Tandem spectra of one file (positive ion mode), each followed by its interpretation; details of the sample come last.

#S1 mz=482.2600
  55.0550; 5 = C4H7+
  57.0343; 4
  67.0551; 13 = C5H7+
  69.0705; 9 = C5H9+
  71.0500; 4
  79.0548; 10 = C6H7+
  81.0706; 48 = C6H9+
  83.0861; 5 = C6H11+
  85.0291; 5 = C4H5O2+
  85.0655; 4 = C5H9O+
  91.0548; 12 = C7H7+
  93.0705; 8 = C7H9+
  95.0500; 4
  95.0862; 14 = C7H11+
  97.0653; 4 = C6H9O+
  99.0807; 2
  105.0703; 22 = C8H9+
  107.0860; 10 = C8H11+
  109.0650; 2
  109.1016; 3
  119.0859; 17 = C9H11+
  121.1014; 15 = C9H13+
  123.1171; 21 = C9H15+
  133.1011; 4 = C10H13+
  145.1017; 4
  147.1169; 49 = C11H15+
  157.1014; 3
  159.1171; 3
  165.1279; 18 = C11H17O+
  183.1386; 3
  193.1228; 2
  229.1438; 6 = C12H21O4+
  267.1592; 45
  285.1698; 100 = C15H25O5+ loss of C6H15NO6
  289.0533; 36
  290.0569; 9
-> C21H40NO11+; most likely C21H36O11 as [M+NH4]+. No structure assigned. Confidence 0.92. Energy setting: 27.5.

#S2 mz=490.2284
  69.0343; 4 = C4H5O+
  71.0500; 3
  72.8823; 2
  81.0340; 4 = C5H5O+
  81.0705; 3
  83.0498; 3
  85.0290; 10 = C4H5O2+
  91.0549; 6 = C7H7+
  92.9249; 2
  93.0703; 3
  95.0861; 3
  97.0288; 4 = C5H5O2+
  105.0704; 16 = C8H9+
  107.0862; 11 = C8H11+
  119.0860; 12 = C9H11+
  121.1013; 11 = C9H13+
  123.1169; 3
  131.0858; 9 = C10H11+
  133.1014; 5 = C10H13+
  135.0807; 17 = C9H11O+
  143.0860; 6 = C11H11+
  145.1013; 7 = C11H13+
  147.0805; 13 = C10H11O+
  147.1168; 12 = C11H15+
  149.0962; 8 = C10H13O+
  156.0938; 11 = C12H12+•
  159.1166; 3
  161.1330; 3
  163.1118; 3
  171.1170; 31 = C13H15+
  189.1279; 23 = C13H17O+
  207.1381; 100 = C13H19O2+
  267.2578; 3
  289.6996; 2
  328.1345; 5
  423.1501; 2
-> C22H36NO11+; most likely C22H32O11 as [M+NH4]+. No structure assigned. Confidence 0.97. Energy setting: 27.5.

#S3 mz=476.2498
  57.0341; 8 = C3H5O+
  65.8819; 5
  67.0551; 7 = C5H7+
  69.0342; 23 = C4H5O+
  70.0659; 6
  73.0292; 8 = C3H5O2+
  79.0548; 13 = C6H7+
  81.0704; 11 = C6H9+
  85.0290; 24 = C4H5O2+
  87.0448; 16 = C4H7O2+
  91.0548; 15 = C7H7+
  93.0704; 19 = C7H9+
  95.0860; 31 = C7H11+
  97.0290; 27 = C5H5O2+
  99.0811; 6 = C6H11O+
  105.0704; 58 = C8H9+
  107.0861; 30 = C8H11+
  109.0657; 7 = C7H9O+
  115.0394; 23 = C5H7O3+
  119.0859; 58 = C9H11+
  121.1009; 7 = C9H13+
  127.0387; 9 = C6H7O3+
  133.0495; 22 = C5H9O4+
  133.1015; 73 = C10H13+
  135.1079; 5
  135.1171; 39 = C10H15+
  137.0596; 9 = C8H9O2+
  145.0497; 9 = C6H9O4+
  165.0911; 24 = C10H13O2+
  175.1484; 100 = C13H19+
  193.1589; 15 = C13H21O+
  202.0081; 5
  210.2431; 5
-> C22H38NO10+; most likely C22H34O10 as [M+NH4]+. No structure assigned. Confidence 0.93. Energy setting: 27.5.

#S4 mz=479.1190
  274.0474; 19 = C14H10O6+•
  302.0424; 34 = C15H10O7+•
  317.0658; 100 = C16H13O7+ loss of C6H10O5
-> The ion is C22H23O12+. Likely class: Flavonoids. Confidence 1.00. Energy setting: 27.5.

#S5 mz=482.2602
  55.0551; 3
  57.0343; 4
  61.0292; 3
  67.0551; 12 = C5H7+
  69.0707; 7 = C5H9+
  71.0499; 2
  79.0550; 6 = C6H7+
  81.0706; 34 = C6H9+
  83.0496; 3
  83.0862; 5 = C6H11+
  85.0290; 2
  85.0655; 2
  91.0550; 10 = C7H7+
  93.0704; 4 = C7H9+
  95.0863; 9 = C7H11+
  97.0653; 4
  99.0811; 3
  105.0704; 20 = C8H9+
  107.0860; 7 = C8H11+
  109.0652; 3
  119.0859; 16 = C9H11+
  121.1015; 11 = C9H13+
  123.0817; 2
  123.1172; 17 = C9H15+
  133.1012; 3
  147.1170; 40 = C11H15+
  165.1277; 18 = C11H17O+
  229.1437; 6 = C12H21O4+
  267.1595; 30
  285.1698; 100 = C15H25O5+ loss of C6H15NO6
  447.2249; 2
-> C21H40NO11+; most likely C21H36O11 as [M+NH4]+. No structure assigned. Confidence 0.93. Energy setting: 27.5.

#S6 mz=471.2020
  67.0551; 21 = C5H7+
  71.0499; 22 = C4H7O+
  79.0549; 29 = C6H7+
  81.0706; 27 = C6H9+
  85.0290; 13 = C4H5O2+
  91.0548; 14 = C7H7+
  93.0705; 13 = C7H9+
  95.0495; 15 = C6H7O+
  105.0702; 15 = C8H9+
  107.0496; 38 = C7H7O+
  107.0860; 9 = C8H11+
  109.0653; 20 = C7H9O+
  113.0601; 16 = C6H9O2+
  119.0497; 11 = C8H7O+
  121.0649; 16 = C8H9O+
  133.0650; 52 = C9H9O+
  135.0444; 22 = C8H7O2+
  135.0807; 12 = C9H11O+
  149.0602; 9 = C9H9O2+
  153.0545; 9 = C8H9O3+
  161.0600; 100 = C10H9O2+
  189.0546; 18 = C11H9O3+
  205.0496; 11 = C11H9O4+
  217.0491; 10 = C12H9O4+
  229.0509; 18 = C13H9O4+
  231.0651; 31 = C13H11O4+
  233.0449; 13 = C12H9O5+
  235.0608; 18 = C12H11O5+
  249.0766; 22 = C13H13O5+
  251.0551; 12 = C12H11O6+
  259.0970; 60 = C15H15O4+
  283.0961; 20 = C17H15O4+ loss of C9H16O4
  301.1070; 45 = C17H17O5+ loss of C9H14O3
  319.1172; 29 = C17H19O6+ loss of C9H12O2
  337.1294; 24 = C17H21O7+ loss of C9H10O
  453.1907; 57 = C26H29O7+ loss of H2O
-> The ion is C26H31O8+. Confidence 0.99. Energy setting: 27.5.

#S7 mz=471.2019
  67.0552; 23 = C5H7+
  69.0343; 18 = C4H5O+
  71.0500; 45 = C4H7O+
  79.0551; 20 = C6H7+
  81.0706; 28 = C6H9+
  91.0547; 13 = C7H7+
  93.0705; 15 = C7H9+
  95.0498; 23 = C6H7O+
  97.0654; 20 = C6H9O+
  105.0701; 15 = C8H9+
  107.0495; 14 = C7H7O+
  107.0859; 11 = C8H11+
  109.0650; 27 = C7H9O+
  113.0600; 22 = C6H9O2+
  119.0497; 17 = C8H7O+
  121.0652; 17 = C8H9O+
  123.0444; 13 = C7H7O2+
  133.0649; 31 = C9H9O+
  135.0445; 17 = C8H7O2+
  135.0805; 14 = C9H11O+
  137.0601; 15 = C8H9O2+
  161.0600; 87 = C10H9O2+
  187.1121; 22 = C13H15O+
  189.0547; 28 = C11H9O3+
  195.0655; 12 = C10H11O4+
  205.1225; 30 = C13H17O2+
  223.1332; 18 = C13H19O3+
  231.0656; 44 = C13H11O4+
  235.0600; 13 = C12H11O5+
  249.0765; 19 = C13H13O5+
  259.0966; 39 = C15H15O4+
  301.1069; 68 = C17H17O5+ loss of C9H14O3
  319.1179; 100 = C17H19O6+ loss of C9H12O2
  337.1281; 49 = C17H21O7+ loss of C9H10O
  355.1396; 60 = C17H23O8+ loss of C9H8
  471.2019; 82 = C26H31O8+ precursor
-> The ion is C26H31O8+. Confidence 0.99. Energy setting: 27.5.

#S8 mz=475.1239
  85.0291; 4 = C4H5O2+
  119.0495; 5 = C8H7O+
  121.0287; 23 = C7H5O2+
  145.0285; 5 = C9H5O2+
  173.0235; 4
  176.0106; 5
  189.0183; 11
  191.0339; 11 = C10H7O4+
  207.0289; 7 = C10H7O5+
  219.0290; 11 = C11H7O5+
  279.0654; 4
  281.0809; 10 = C17H13O4+ loss of C6H10O7
  283.0603; 4
  294.0524; 42 = C17H10O5+•
  295.0600; 13 = C17H11O5+ loss of C6H12O6
  297.0756; 8 = C17H13O5+ loss of C6H10O6
  307.0602; 50 = C18H11O5+ loss of C5H12O6
  308.0677; 14 = C18H12O5+•
  309.0759; 16 = C18H13O5+ loss of C5H10O6
  313.0708; 5 = C17H13O6+ loss of C6H10O5
  319.0605; 13
  321.0756; 5 = C19H13O5+ loss of C4H10O6
  325.0708; 35 = C18H13O6+ loss of C5H10O5
  337.0706; 100 = C19H13O6+ loss of C4H10O5
  351.0865; 7 = C20H15O6+ loss of C3H8O5
  355.0814; 59 = C19H15O7+ loss of C4H8O4
  361.0705; 4
  367.0814; 8 = C20H15O7+ loss of C3H8O4
  379.0813; 27 = C21H15O7+ loss of C2H8O4
  391.0815; 15 = C22H15O7+ loss of CH8O4
  403.0816; 6 = C23H15O7+ loss of H8O4
  409.0923; 4 = C22H17O8+ loss of CH6O3
  421.0920; 16 = C23H17O8+ loss of 3 H2O
  439.1028; 19 = C23H19O9+ loss of 2 H2O
  457.1133; 35 = C23H21O10+ loss of H2O
  475.1219; 8 = C23H23O11+ precursor
-> C23H23O11+; most likely C23H22O11 as [M+H]+. No structure assigned. Confidence 0.95. Energy setting: 27.5.

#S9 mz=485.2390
  67.0550; 31 = C5H7+
  69.0343; 53 = C4H5O+
  69.0707; 20 = C5H9+
  70.0147; 25
  71.0500; 30 = C4H7O+
  79.0551; 31 = C6H7+
  81.0342; 47 = C5H5O+
  81.0707; 52 = C6H9+
  83.0500; 26 = C5H7O+
  85.0292; 100 = C4H5O2+
  87.0086; 36 = C3H3O3+
  91.0549; 33 = C7H7+
  93.0706; 60 = C7H9+
  95.0498; 23 = C6H7O+
  95.0863; 35 = C7H11+
  97.0292; 40 = C5H5O2+
  99.0444; 20 = C5H7O2+
  105.0187; 22 = C3H5O4+
  105.0704; 50 = C8H9+
  107.0861; 53 = C8H11+
  109.0290; 40 = C6H5O2+
  109.1018; 25 = C8H13+
  119.0860; 53 = C9H11+
  121.1016; 81 = C9H13+
  125.0965; 56 = C8H13O+
  127.0393; 60 = C6H7O3+
  133.1014; 29 = C10H13+
  135.1169; 24 = C10H15+
  145.0498; 21 = C6H9O4+
  145.1013; 45 = C11H13+
  147.1169; 39 = C11H15+
  157.1013; 19 = C12H13+
  159.1173; 24 = C12H15+
  161.0599; 43 = C10H9O2+
  201.1639; 19 = C15H21+
  219.1748; 43 = C15H23O+
-> The ion is C24H37O10+. Confidence 1.00. Energy setting: 27.5.

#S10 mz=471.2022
  55.0550; 5 = C4H7+
  67.0549; 10 = C5H7+
  69.0706; 10 = C5H9+
  71.0501; 7 = C4H7O+
  79.0552; 11 = C6H7+
  81.0706; 11 = C6H9+
  91.0547; 7 = C7H7+
  93.0705; 13 = C7H9+
  95.0498; 7 = C6H7O+
  95.0861; 9 = C7H11+
  97.0654; 10 = C6H9O+
  105.0705; 11 = C8H9+
  107.0862; 10 = C8H11+
  109.0652; 6 = C7H9O+
  113.0600; 5 = C6H9O2+
  117.0700; 5 = C9H9+
  119.0862; 8 = C9H11+
  121.0652; 11 = C8H9O+
  121.1015; 8 = C9H13+
  133.0651; 36 = C9H9O+
  135.0806; 11 = C9H11O+
  137.0597; 7 = C8H9O2+
  145.1014; 5 = C11H13+
  153.0543; 6 = C8H9O3+
  159.1168; 6 = C12H15+
  161.0600; 100 = C10H9O2+
  203.0705; 7 = C12H11O3+
  205.1223; 13 = C13H17O2+
  207.0652; 5 = C11H11O4+
  231.0652; 6 = C13H11O4+
  233.1173; 12 = C14H17O3+
  249.0763; 18 = C13H13O5+
  251.1280; 16 = C14H19O4+
  301.1071; 19 = C17H17O5+ loss of C9H14O3
  319.1180; 16 = C17H19O6+ loss of C9H12O2
  453.3328; 5
-> The ion is C26H31O8+. Confidence 0.99. Energy setting: 27.5.

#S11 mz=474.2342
  67.0551; 6 = C5H7+
  69.0343; 6 = C4H5O+
  71.0500; 5 = C4H7O+
  79.0550; 5 = C6H7+
  81.0342; 6 = C5H5O+
  81.0706; 5 = C6H9+
  85.0292; 14 = C4H5O2+
  85.0654; 3
  87.0084; 6 = C3H3O3+
  91.0549; 6 = C7H7+
  93.0706; 6 = C7H9+
  95.0497; 6 = C6H7O+
  95.0862; 7 = C7H11+
  97.0290; 5 = C5H5O2+
  105.0186; 4
  105.0704; 12 = C8H9+
  107.0860; 9 = C8H11+
  109.0287; 4 = C6H5O2+
  109.0653; 75 = C7H9O+
  109.1016; 20 = C8H13+
  119.0859; 5 = C9H11+
  121.1013; 5 = C9H13+
  123.0807; 11 = C8H11O+
  127.0393; 7 = C6H7O3+
  131.0858; 22 = C10H11+
  133.1014; 53 = C10H13+
  135.0807; 31 = C9H11O+
  145.0496; 3
  145.1012; 6 = C11H13+
  147.1171; 4
  149.0964; 4
  153.0910; 3
  158.1093; 3
  173.1328; 40 = C13H17+
  191.1432; 100 = C13H19O+
  209.1539; 50 = C13H21O2+
-> C22H36NO10+; most likely C22H32O10 as [M+NH4]+. No structure assigned. Confidence 0.99. Energy setting: 27.5.

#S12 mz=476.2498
  55.0187; 2
  55.0552; 4
  67.0550; 5 = C5H7+
  69.0343; 6 = C4H5O+
  69.0708; 4 = C5H9+
  71.0498; 4
  79.0550; 6 = C6H7+
  81.0343; 5 = C5H5O+
  81.0706; 11 = C6H9+
  85.0291; 12 = C4H5O2+
  87.0082; 4
  91.0548; 8 = C7H7+
  93.0705; 12 = C7H9+
  95.0495; 3
  95.0861; 9 = C7H11+
  97.0290; 5 = C5H5O2+
  105.0186; 3
  105.0704; 11 = C8H9+
  107.0493; 2
  107.0860; 20 = C8H11+
  109.0286; 3
  109.1018; 4 = C8H13+
  119.0859; 27 = C9H11+
  121.1014; 3
  123.1171; 4 = C9H15+
  127.0392; 5 = C6H7O3+
  131.0854; 2
  133.1014; 81 = C10H13+
  135.1171; 53 = C10H15+
  137.0963; 3
  145.0500; 3
  147.1170; 6 = C11H15+
  175.1484; 100 = C13H19+
  193.1589; 67 = C13H21O+
  211.1694; 18 = C13H23O2+
  459.2725; 2
-> C22H38NO10+; most likely C22H34O10 as [M+NH4]+. No structure assigned. Likely class: Prenol lipids. Confidence 0.96. Energy setting: 27.5.

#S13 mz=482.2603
  53.0393; 4 = C4H5+
  55.0186; 8 = C3H3O+
  55.0550; 8 = C4H7+
  57.0342; 5 = C3H5O+
  57.0708; 12 = C4H9+
  59.0499; 4
  61.0293; 4
  67.0549; 5 = C5H7+
  69.0345; 19 = C4H5O+
  69.0707; 54 = C5H9+
  71.0499; 4
  71.0862; 9 = C5H11+
  73.0291; 7 = C3H5O2+
  73.0655; 8 = C4H9O+
  81.0343; 17 = C5H5O+
  81.0705; 7 = C6H9+
  83.0860; 5 = C6H11+
  85.0291; 47 = C4H5O2+
  85.1018; 4
  87.0084; 21 = C3H3O3+
  89.0603; 25 = C4H9O2+
  93.0704; 5 = C7H9+
  97.0290; 32 = C5H5O2+
  99.0445; 7 = C5H7O2+
  105.0188; 30 = C3H5O4+
  109.0287; 17 = C6H5O2+
  109.1016; 4
  111.1173; 82 = C8H15+
  127.0392; 41 = C6H7O3+
  129.1277; 100 = C8H17O+
  145.0499; 20 = C6H9O4+
  159.0291; 8 = C6H7O5+
  199.1690; 17 = C12H23O2+
  213.0392; 4
  217.1803; 13 = C12H25O3+
  231.0493; 11
-> C21H40NO11+; most likely C21H36O11 as [M+NH4]+. No structure assigned. Likely class: Fatty Acyls. Confidence 0.98. Energy setting: 27.5.

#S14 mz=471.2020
  67.0551; 11 = C5H7+
  69.0343; 8 = C4H5O+
  71.0500; 21 = C4H7O+
  79.0550; 17 = C6H7+
  81.0706; 14 = C6H9+
  91.0548; 9 = C7H7+
  93.0704; 8 = C7H9+
  95.0498; 9 = C6H7O+
  97.0654; 12 = C6H9O+
  105.0704; 8 = C8H9+
  107.0496; 10 = C7H7O+
  109.0653; 17 = C7H9O+
  113.0599; 11 = C6H9O2+
  119.0491; 6 = C8H7O+
  121.0649; 9 = C8H9O+
  123.0445; 9 = C7H7O2+
  133.0651; 29 = C9H9O+
  135.0440; 12 = C8H7O2+
  135.0807; 9 = C9H11O+
  137.0596; 9 = C8H9O2+
  161.0599; 100 = C10H9O2+
  187.1119; 11 = C13H15O+
  189.0551; 12 = C11H9O3+
  195.0652; 8 = C10H11O4+
  205.1230; 10 = C13H17O2+
  223.1330; 11 = C13H19O3+
  231.0652; 24 = C13H11O4+
  235.0593; 9
  249.0761; 12 = C13H13O5+
  259.0967; 21 = C15H15O4+
  301.1073; 32 = C17H17O5+ loss of C9H14O3
  319.1177; 47 = C17H19O6+ loss of C9H12O2
  337.1281; 27 = C17H21O7+ loss of C9H10O
  355.1401; 14 = C17H23O8+ loss of C9H8
  453.1897; 9
  471.2024; 31 = C26H31O8+ precursor
-> The ion is C26H31O8+. Confidence 0.99. Energy setting: 27.5.

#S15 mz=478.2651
  55.0551; 13 = C4H7+
  67.0551; 7 = C5H7+
  69.0341; 4
  69.0708; 12 = C5H9+
  71.0500; 3
  79.0550; 13 = C6H7+
  81.0706; 15 = C6H9+
  83.0863; 8 = C6H11+
  85.0290; 6 = C4H5O2+
  87.0082; 3
  91.0547; 6 = C7H7+
  93.0705; 15 = C7H9+
  95.0861; 33 = C7H11+
  97.1016; 6 = C7H13+
  99.0806; 3
  105.0188; 5 = C3H5O4+
  105.0702; 5 = C8H9+
  107.0496; 5 = C7H7O+
  107.0860; 32 = C8H11+
  109.0285; 3
  109.1017; 7 = C8H13+
  119.0858; 3
  121.1015; 41 = C9H13+
  125.0962; 2
  127.0390; 6 = C6H7O3+
  135.1168; 8 = C10H15+
  137.1326; 5 = C10H17+
  145.0495; 4
  149.1322; 2
  177.1640; 100 = C13H21+
  195.1749; 4 = C13H23O+
  316.0881; 3
  341.1380; 2
  368.2299; 5
  386.2438; 7
  460.2776; 7
-> C22H40NO10+; most likely C22H36O10 as [M+NH4]+. No structure assigned. Confidence 0.97. Energy setting: 27.5.

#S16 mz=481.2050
  55.0550; 1
  69.0707; 1
  79.0551; 1
  81.0706; 1 = C6H9+
  85.0292; 1
  91.0546; 1
  93.0705; 1
  95.0861; 1 = C7H11+
  105.0703; 1
  107.0862; 1
  109.1016; 1 = C8H13+
  119.0861; 1 = C9H11+
  121.1021; 1
  123.1177; 1
  127.0397; 1
  133.1013; 2 = C10H13+
  135.1171; 2 = C10H15+
  137.0597; 2 = C8H9O2+
  233.1516; 2 = C13H22NaO2+
  245.0647; 2
  251.1497; 1
  261.1465; 1
  289.0530; 4 = C9H14NaO9+ loss of C13H20O
  293.1604; 1
  317.0857; 1 = C11H18NaO9+ loss of C11H16O
  377.1946; 1
  395.2039; 9 = C19H32NaO7+ loss of C3H2O3
  437.2146; 27 = C21H34NaO8+ loss of CO2
  438.2189; 1
  481.2057; 100 = C22H34NaO10+ precursor
-> C22H34NaO10+; most likely C22H34O10 as [M+Na]+. No structure assigned. Confidence 0.98. Energy setting: 27.5.

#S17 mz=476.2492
  67.0551; 2
  69.0342; 3
  69.0708; 7 = C5H9+
  81.0343; 3
  81.0707; 3
  85.0291; 8 = C4H5O2+
  87.0083; 3
  91.0549; 4
  93.0704; 3
  95.0862; 4
  97.0291; 4
  105.0189; 4
  105.0705; 8 = C8H9+
  107.0861; 4
  109.0289; 3
  119.0859; 30 = C9H11+
  121.1016; 3
  127.0391; 6 = C6H7O3+
  133.1015; 23 = C10H13+
  135.1174; 2
  145.0497; 2
  147.1172; 6 = C11H15+
  159.0292; 2
  175.1484; 100 = C13H19+
  177.1640; 3
  193.1591; 5 = C13H21O+
-> C22H38NO10+; most likely C22H34O10 as [M+NH4]+. No structure assigned. Likely class: Prenol lipids. Confidence 0.98. Energy setting: 27.5.

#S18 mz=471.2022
  55.0550; 5 = C4H7+
  67.0549; 10 = C5H7+
  69.0706; 10 = C5H9+
  71.0501; 7 = C4H7O+
  79.0552; 11 = C6H7+
  81.0706; 11 = C6H9+
  91.0547; 7 = C7H7+
  93.0705; 13 = C7H9+
  95.0498; 7 = C6H7O+
  95.0861; 9 = C7H11+
  97.0654; 10 = C6H9O+
  105.0705; 11 = C8H9+
  107.0862; 10 = C8H11+
  109.0652; 6 = C7H9O+
  113.0600; 5 = C6H9O2+
  117.0700; 5 = C9H9+
  119.0862; 8 = C9H11+
  121.0652; 11 = C8H9O+
  121.1015; 8 = C9H13+
  133.0651; 36 = C9H9O+
  135.0806; 11 = C9H11O+
  137.0597; 7 = C8H9O2+
  145.1014; 5 = C11H13+
  153.0543; 6 = C8H9O3+
  159.1168; 6 = C12H15+
  161.0600; 100 = C10H9O2+
  203.0705; 7 = C12H11O3+
  205.1223; 13 = C13H17O2+
  207.0652; 5 = C11H11O4+
  231.0652; 6 = C13H11O4+
  233.1173; 12 = C14H17O3+
  249.0763; 18 = C13H13O5+
  251.1280; 16 = C14H19O4+
  301.1071; 19 = C17H17O5+ loss of C9H14O3
  319.1180; 16 = C17H19O6+ loss of C9H12O2
  453.3328; 5
-> The ion is C26H31O8+. Confidence 0.99. Energy setting: 27.5.

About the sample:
Source given for the study: Rhynchosia volubilis
MS platform: Q Exactive
Study: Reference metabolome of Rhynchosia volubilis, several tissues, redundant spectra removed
